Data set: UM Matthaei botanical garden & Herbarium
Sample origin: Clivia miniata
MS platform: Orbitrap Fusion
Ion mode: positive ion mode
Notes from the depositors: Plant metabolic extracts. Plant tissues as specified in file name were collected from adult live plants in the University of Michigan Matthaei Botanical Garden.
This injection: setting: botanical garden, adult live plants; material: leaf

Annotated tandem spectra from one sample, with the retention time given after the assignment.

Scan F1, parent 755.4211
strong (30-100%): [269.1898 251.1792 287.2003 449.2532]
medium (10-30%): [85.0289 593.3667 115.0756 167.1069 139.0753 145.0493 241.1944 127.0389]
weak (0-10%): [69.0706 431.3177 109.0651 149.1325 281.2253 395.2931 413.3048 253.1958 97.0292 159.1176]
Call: Ion formula C39H63O14+; adduct and structure open. Class: Steroids and steroid derivatives. Confidence 0.99. Retention time: 275 s.
Peaks:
  593.3667 = C33H53O9+
  449.2532 = C25H37O7+
  431.3177 = C27H43O4+
  413.3048 = C27H41O3+
  395.2931 = C27H39O2+
  287.2003 = C19H27O2+
  281.2253 = C21H29+
  269.1898 = C19H25O+
  253.1958 = C19H25+
  251.1792 = C19H23+
  241.1944 = C18H25+
  167.1069 = C10H15O2+
  159.1176 = C12H15+
  149.1325 = C11H17+
  145.0493 = C6H9O4+
  139.0753 = C8H11O2+
  127.0389 = C6H7O3+
  115.0756 = C6H11O2+
  109.0651 = C7H9O+
  97.0292 = C5H5O2+
  85.0289 = C4H5O2+
  69.0706 = C5H9+

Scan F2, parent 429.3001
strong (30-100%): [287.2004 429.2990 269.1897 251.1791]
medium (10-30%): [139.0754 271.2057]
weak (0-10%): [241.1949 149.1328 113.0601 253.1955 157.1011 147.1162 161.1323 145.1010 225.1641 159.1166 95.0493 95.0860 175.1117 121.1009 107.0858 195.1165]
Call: Ion formula C27H41O4+; adduct and structure open. Confidence 1.00. Retention time: 310 s.
Peaks:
  429.2990 = C27H41O4+ precursor
  287.2004 = C19H27O2+
  271.2057 = C19H27O+
  269.1897 = C19H25O+
  253.1955 = C19H25+
  251.1791 = C19H23+
  241.1949 = C18H25+
  161.1323 = C12H17+
  157.1011 = C12H13+
  149.1328 = C11H17+
  147.1162 = C11H15+
  145.1010 = C11H13+
  139.0754 = C8H11O2+
  113.0601 = C6H9O2+

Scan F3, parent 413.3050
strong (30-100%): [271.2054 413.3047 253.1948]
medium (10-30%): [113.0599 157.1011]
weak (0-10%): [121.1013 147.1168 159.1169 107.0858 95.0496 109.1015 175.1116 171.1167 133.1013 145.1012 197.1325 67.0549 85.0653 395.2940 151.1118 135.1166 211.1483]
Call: Ion formula C27H41O3+; adduct and structure open. Class: Steroids and steroid derivatives. Confidence 0.99. Retention time: 298 s.
Peaks:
  413.3047 = C27H41O3+ precursor
  271.2054 = C19H27O+
  253.1948 = C19H25+
  175.1116 = C12H15O+
  159.1169 = C12H15+
  157.1011 = C12H13+
  147.1168 = C11H15+
  121.1013 = C9H13+
  113.0599 = C6H9O2+
  109.1015 = C8H13+
  107.0858 = C8H11+
  95.0496 = C6H7O+

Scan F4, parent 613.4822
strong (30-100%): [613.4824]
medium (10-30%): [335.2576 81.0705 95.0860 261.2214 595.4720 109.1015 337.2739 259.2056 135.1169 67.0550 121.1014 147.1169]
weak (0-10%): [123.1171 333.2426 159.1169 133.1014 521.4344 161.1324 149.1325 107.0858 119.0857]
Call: Ion C39H65O5+, likely [M+H]+ of C39H64O5; structure open. Class: Glycerolipids. Confidence 0.98. Retention time: 478 s.
Peaks:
  613.4824 = C39H65O5+ precursor
  595.4720 = C39H63O4+
  521.4344 = C36H57O2+
  337.2739 = C21H37O3+
  335.2576 = C21H35O3+
  333.2426 = C21H33O3+
  261.2214 = C18H29O+
  259.2056 = C18H27O+
  161.1324 = C12H17+
  159.1169 = C12H15+
  149.1325 = C11H17+
  147.1169 = C11H15+
  135.1169 = C10H15+
  133.1014 = C10H13+
  123.1171 = C9H15+
  121.1014 = C9H13+
  119.0857 = C9H11+
  109.1015 = C8H13+
  107.0858 = C8H11+
  95.0860 = C7H11+
  81.0705 = C6H9+
  67.0550 = C5H7+

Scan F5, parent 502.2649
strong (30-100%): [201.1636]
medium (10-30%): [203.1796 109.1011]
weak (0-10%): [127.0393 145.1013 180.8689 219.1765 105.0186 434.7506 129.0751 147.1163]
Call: Ion C24H40NO10+, likely [M+NH4]+ of C24H36O10; structure open. Confidence 0.92. Retention time: 363 s.
Peaks:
  203.1796 = C15H23+
  201.1636 = C15H21+
  147.1163 = C11H15+
  145.1013 = C11H13+
  127.0393 = C6H7O3+
  109.1011 = C8H13+
  105.0186 = C3H5O4+

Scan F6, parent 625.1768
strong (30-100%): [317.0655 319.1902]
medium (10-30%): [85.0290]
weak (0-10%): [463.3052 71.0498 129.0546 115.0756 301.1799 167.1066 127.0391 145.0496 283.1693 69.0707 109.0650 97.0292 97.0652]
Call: Ion formula C28H33O16+; adduct and structure open. Class: Flavonoids. Confidence 1.00. Retention time: 278 s.
Peaks:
  319.1902 = C19H27O4+
  317.0655 = C16H13O7+
  129.0546 = C6H9O3+
  85.0290 = C4H5O2+
  71.0498 = C4H7O+

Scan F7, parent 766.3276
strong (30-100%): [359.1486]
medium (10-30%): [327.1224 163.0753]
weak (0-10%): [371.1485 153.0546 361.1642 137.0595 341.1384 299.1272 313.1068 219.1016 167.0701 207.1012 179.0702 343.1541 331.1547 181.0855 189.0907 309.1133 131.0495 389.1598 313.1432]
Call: Ion C37H52NO16+, likely [M+NH4]+ of C37H48O16; structure open. Class: 2-arylbenzofuran flavonoids. Confidence 0.98. Retention time: 291 s.
Peaks:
  371.1485 = C21H23O6+
  361.1642 = C20H25O6+
  359.1486 = C20H23O6+
  341.1384 = C20H21O5+
  327.1224 = C19H19O5+
  163.0753 = C10H11O2+
  153.0546 = C8H9O3+
  137.0595 = C8H9O2+

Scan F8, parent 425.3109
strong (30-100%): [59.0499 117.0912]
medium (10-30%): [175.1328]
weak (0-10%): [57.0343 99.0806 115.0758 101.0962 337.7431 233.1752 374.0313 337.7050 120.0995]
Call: Neutral formula C21H44O8 ([M+H]+); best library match PPG (7), SMILES CC(O)COC(C)COC(C)COC(C)COC(C)COC(C)COC(C)CO. (Organooxygen compounds). Retention time: 370 s.
Peaks:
  233.1752 = C12H25O4+
  175.1328 = C9H19O3+
  117.0912 = C6H13O2+
  115.0758 = C6H11O2+
  99.0806 = C6H11O+
  59.0499 = C3H7O+
  57.0343 = C3H5O+

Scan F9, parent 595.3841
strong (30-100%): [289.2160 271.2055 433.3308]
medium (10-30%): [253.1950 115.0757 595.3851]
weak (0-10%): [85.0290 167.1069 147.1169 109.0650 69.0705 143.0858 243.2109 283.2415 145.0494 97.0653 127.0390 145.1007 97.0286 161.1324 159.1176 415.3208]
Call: Ion C33H55O9+, likely [M+H]+ of C33H54O9; structure open. Class: Steroids and steroid derivatives. Confidence 0.91. Retention time: 312 s.
Peaks:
  595.3851 = C33H55O9+ precursor
  433.3308 = C27H45O4+
  289.2160 = C19H29O2+
  271.2055 = C19H27O+
  253.1950 = C19H25+
  167.1069 = C10H15O2+
  147.1169 = C11H15+
  143.0858 = C11H11+
  115.0757 = C6H11O2+
  109.0650 = C7H9O+
  85.0290 = C4H5O2+
  69.0705 = C5H9+

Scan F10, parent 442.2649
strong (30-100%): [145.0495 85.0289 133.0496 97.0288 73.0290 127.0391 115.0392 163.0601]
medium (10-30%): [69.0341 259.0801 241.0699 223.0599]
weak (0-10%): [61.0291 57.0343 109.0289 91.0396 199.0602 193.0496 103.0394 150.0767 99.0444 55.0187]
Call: 2-octoxy-6-[[(2S,3R,4S,5R)-3,4,5-trihydroxyoxan-2-yl]oxymethyl]oxane-3,4,5-triol, C19H36O10, [M+NH4]+, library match (level 2). SMILES CCCCCCCCOC1OC(COC2OCC(O)C(O)C2O)C(O)C(O)C1O A positional isomer or stereoisomer could give the same spectrum. Class: Lipids and lipid-like molecules > Fatty Acyls. Retention time: 313 s.
Peaks:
  241.0699 = C11H13O6+
  223.0599 = C11H11O5+
  199.0602 = C9H11O5+
  193.0496 = C10H9O4+
  163.0601 = C6H11O5+
  150.0767 = C5H12NO4+
  145.0495 = C6H9O4+
  133.0496 = C5H9O4+
  127.0391 = C6H7O3+
  115.0392 = C5H7O3+
  109.0289 = C6H5O2+
  103.0394 = C4H7O3+
  99.0444 = C5H7O2+
  97.0288 = C5H5O2+
  91.0396 = C3H7O3+
  85.0289 = C4H5O2+
  73.0290 = C3H5O2+
  69.0341 = C4H5O+
  61.0291 = C2H5O2+
  57.0343 = C3H5O+
  55.0187 = C3H3O+

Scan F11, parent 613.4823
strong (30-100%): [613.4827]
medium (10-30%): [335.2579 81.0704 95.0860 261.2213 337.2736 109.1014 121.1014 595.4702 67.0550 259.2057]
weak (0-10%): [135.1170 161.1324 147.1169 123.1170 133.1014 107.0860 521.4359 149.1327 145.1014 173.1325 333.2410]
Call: Ion formula C39H65O5+; adduct and structure open. Class: Glycerolipids. Confidence 1.00. Retention time: 387 s.
Peaks:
  613.4827 = C39H65O5+ precursor
  595.4702 = C39H63O4+
  521.4359 = C36H57O2+
  337.2736 = C21H37O3+
  335.2579 = C21H35O3+
  333.2410 = C21H33O3+
  261.2213 = C18H29O+
  259.2057 = C18H27O+
  173.1325 = C13H17+
  161.1324 = C12H17+
  149.1327 = C11H17+
  147.1169 = C11H15+
  145.1014 = C11H13+
  135.1170 = C10H15+
  133.1014 = C10H13+
  123.1170 = C9H15+
  121.1014 = C9H13+
  109.1014 = C8H13+
  107.0860 = C8H11+
  95.0860 = C7H11+
  81.0704 = C6H9+
  67.0550 = C5H7+

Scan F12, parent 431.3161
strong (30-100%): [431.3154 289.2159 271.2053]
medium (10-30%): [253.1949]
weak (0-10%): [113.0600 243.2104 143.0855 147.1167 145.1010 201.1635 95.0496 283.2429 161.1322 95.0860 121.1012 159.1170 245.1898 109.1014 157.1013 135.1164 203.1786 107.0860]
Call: Ion formula C27H43O4+; adduct and structure open. Confidence 1.00. Retention time: 341 s.
Peaks:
  431.3154 = C27H43O4+ precursor
  289.2159 = C19H29O2+
  271.2053 = C19H27O+
  253.1949 = C19H25+
  243.2104 = C18H27+
  201.1635 = C15H21+
  147.1167 = C11H15+
  145.1010 = C11H13+
  143.0855 = C11H11+
  113.0600 = C6H9O2+
  95.0496 = C6H7O+

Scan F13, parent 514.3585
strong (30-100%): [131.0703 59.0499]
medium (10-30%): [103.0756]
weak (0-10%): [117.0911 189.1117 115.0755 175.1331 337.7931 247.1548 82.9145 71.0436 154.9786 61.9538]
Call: Ion C24H52NO10+, likely [M+NH4]+ of C24H48O10; structure open. Confidence 0.98. Retention time: 407 s.
Peaks:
  189.1117 = C9H17O4+
  131.0703 = C6H11O3+
  117.0911 = C6H13O2+
  115.0755 = C6H11O2+
  103.0756 = C5H11O2+
  59.0499 = C3H7O+
Ranked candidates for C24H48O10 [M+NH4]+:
  CC(O)COC(C)COC(C)COC(C)COC(C)COC(C)COC(C)COC(C)C(=O)O (in silico): 0.16
  CC(O)COC(C)COC(C)COC(C)C(=O)OC(C)COC(C)COC(C)COC(C)CO: 0.08
  CC(O)COC(C)COC(C)COC(C)COC(C)COC(C)COC(C)COCCC(=O)O: 0.04
  other: 0.72

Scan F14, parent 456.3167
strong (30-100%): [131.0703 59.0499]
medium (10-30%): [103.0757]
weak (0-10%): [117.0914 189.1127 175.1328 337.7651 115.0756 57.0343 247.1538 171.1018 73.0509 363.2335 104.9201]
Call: Ion C21H46NO9+, likely [M+NH4]+ of C21H42O9; structure open. Class: Organooxygen compounds. Confidence 0.99. Retention time: 376 s.
Peaks:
  189.1127 = C9H17O4+
  131.0703 = C6H11O3+
  117.0914 = C6H13O2+
  103.0757 = C5H11O2+
  59.0499 = C3H7O+
Ranked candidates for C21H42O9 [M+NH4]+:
  CC(O)COC(C)COC(C)COC(C)COC(C)COC(C)COC(C)C(=O)O (in silico): 0.15
  CC(O)COC(C)COC(C)COC(C)COC(C)COC(C)COCCC(=O)O: 0.05
  other: 0.80

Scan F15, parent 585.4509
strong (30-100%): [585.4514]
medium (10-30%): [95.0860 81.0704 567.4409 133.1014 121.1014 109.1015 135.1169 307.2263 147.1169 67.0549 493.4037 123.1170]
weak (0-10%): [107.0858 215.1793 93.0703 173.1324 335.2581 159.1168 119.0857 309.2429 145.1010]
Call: Ion formula C37H61O5+; adduct and structure open. Confidence 0.96. Retention time: 409 s.
Peaks:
  585.4514 = C37H61O5+ precursor
  567.4409 = C37H59O4+
  493.4037 = C34H53O2+
  335.2581 = C21H35O3+
  309.2429 = C19H33O3+
  307.2263 = C19H31O3+
  215.1793 = C16H23+
  173.1324 = C13H17+
  159.1168 = C12H15+
  147.1169 = C11H15+
  145.1010 = C11H13+
  135.1169 = C10H15+
  133.1014 = C10H13+
  123.1170 = C9H15+
  121.1014 = C9H13+
  119.0857 = C9H11+
  109.1015 = C8H13+
  107.0858 = C8H11+
  95.0860 = C7H11+
  93.0703 = C7H9+
  81.0704 = C6H9+
  67.0549 = C5H7+

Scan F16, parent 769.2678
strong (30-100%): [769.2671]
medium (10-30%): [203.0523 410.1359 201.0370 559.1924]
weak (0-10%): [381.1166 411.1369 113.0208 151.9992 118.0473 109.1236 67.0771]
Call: Ion C37H46NaO16+, likely [M+Na]+ of C37H46O16; structure open. Class: Lignan glycosides. Confidence 0.92. Retention time: 315 s.
Peaks:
  769.2671 = C37H46NaO16+ precursor
  559.1924 = C30H32NaO9+
  203.0523 = C6H12NaO6+
  201.0370 = C6H10NaO6+
  113.0208 = C3H6NaO3+

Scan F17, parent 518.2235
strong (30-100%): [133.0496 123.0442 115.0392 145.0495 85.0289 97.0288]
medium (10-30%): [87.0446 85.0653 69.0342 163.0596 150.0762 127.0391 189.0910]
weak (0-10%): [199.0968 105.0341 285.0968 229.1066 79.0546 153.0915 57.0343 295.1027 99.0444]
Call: Ion C23H36NO12+, likely [M+NH4]+ of C23H32O12; structure open. Confidence 0.97. Retention time: 305 s.
Peaks:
  285.0968 = C13H17O7+
  229.1066 = C11H17O5+
  199.0968 = C10H15O4+
  189.0910 = C12H13O2+
  163.0596 = C6H11O5+
  150.0762 = C5H12NO4+
  145.0495 = C6H9O4+
  133.0496 = C5H9O4+
  127.0391 = C6H7O3+
  123.0442 = C7H7O2+
  115.0392 = C5H7O3+
  105.0341 = C7H5O+
  97.0288 = C5H5O2+
  87.0446 = C4H7O2+
  85.0653 = C5H9O+
  85.0289 = C4H5O2+
  69.0342 = C4H5O+

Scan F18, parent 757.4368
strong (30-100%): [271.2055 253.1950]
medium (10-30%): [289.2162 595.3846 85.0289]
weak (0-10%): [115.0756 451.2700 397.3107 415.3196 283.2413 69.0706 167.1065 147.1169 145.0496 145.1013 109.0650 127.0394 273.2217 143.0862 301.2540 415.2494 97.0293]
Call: Ion C39H65O14+, likely [M+H]+ of C39H64O14; structure open. Class: Steroids and steroid derivatives. Confidence 0.95. Retention time: 285 s.
Peaks:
  595.3846 = C33H55O9+
  451.2700 = C25H39O7+
  415.3196 = C27H43O3+
  397.3107 = C27H41O2+
  289.2162 = C19H29O2+
  283.2413 = C21H31+
  273.2217 = C19H29O+
  271.2055 = C19H27O+
  253.1950 = C19H25+
  167.1065 = C10H15O2+
  147.1169 = C11H15+
  145.1013 = C11H13+
  145.0496 = C6H9O4+
  127.0394 = C6H7O3+
  115.0756 = C6H11O2+
  109.0650 = C7H9O+
  85.0289 = C4H5O2+
  69.0706 = C5H9+

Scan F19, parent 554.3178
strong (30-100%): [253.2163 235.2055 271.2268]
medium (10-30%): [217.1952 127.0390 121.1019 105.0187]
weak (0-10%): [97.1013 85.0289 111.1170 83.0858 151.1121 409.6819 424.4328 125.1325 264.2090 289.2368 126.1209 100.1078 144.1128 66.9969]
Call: Ion C25H48NO12+, likely [M+NH4]+ of C25H44O12; structure open. Confidence 0.97. Retention time: 340 s.
Peaks:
  289.2368 = C16H33O4+
  271.2268 = C16H31O3+
  253.2163 = C16H29O2+
  235.2055 = C16H27O+
  217.1952 = C16H25+
  151.1121 = C10H15O+
  127.0390 = C6H7O3+
  125.1325 = C9H17+
  121.1019 = C9H13+
  111.1170 = C8H15+
  105.0187 = C3H5O4+
  97.1013 = C7H13+
  85.0289 = C4H5O2+
  83.0858 = C6H11+

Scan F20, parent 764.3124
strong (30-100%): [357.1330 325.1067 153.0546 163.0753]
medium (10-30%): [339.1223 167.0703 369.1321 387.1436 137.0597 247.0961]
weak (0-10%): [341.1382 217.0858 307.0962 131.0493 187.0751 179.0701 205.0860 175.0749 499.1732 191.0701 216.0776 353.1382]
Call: Ion C37H50NO16+, likely [M+NH4]+ of C37H46O16; structure open. Confidence 0.95. Retention time: 291 s.
Peaks:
  387.1436 = C21H23O7+
  369.1321 = C21H21O6+
  357.1330 = C20H21O6+
  353.1382 = C21H21O5+
  341.1382 = C20H21O5+
  339.1223 = C20H19O5+
  325.1067 = C19H17O5+
  307.0962 = C19H15O4+
  247.0961 = C14H15O4+
  217.0858 = C13H13O3+
  205.0860 = C12H13O3+
  191.0701 = C11H11O3+
  187.0751 = C12H11O2+
  179.0701 = C10H11O3+
  175.0749 = C11H11O2+
  167.0703 = C9H11O3+
  163.0753 = C10H11O2+
  153.0546 = C8H9O3+
  137.0597 = C8H9O2+
  131.0493 = C9H7O+
Ranked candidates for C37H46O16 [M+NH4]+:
  COc1cc(C(O)C(CO)Oc2c(OC)cc(C3Oc4c(OC)cc(C=CCO)cc4C3COC3OC(CO)C(O)C(O)C3O)cc2OC)ccc1O: 0.12
  COc1cc(C(O)C(CO)Oc2c(OC)cc(C3Oc4c(OC)cc(C=CCO)cc4C3CO)cc2OC)ccc1OC1OC(CO)C(O)C(O)C1O (in silico): 0.03
  other: 0.85
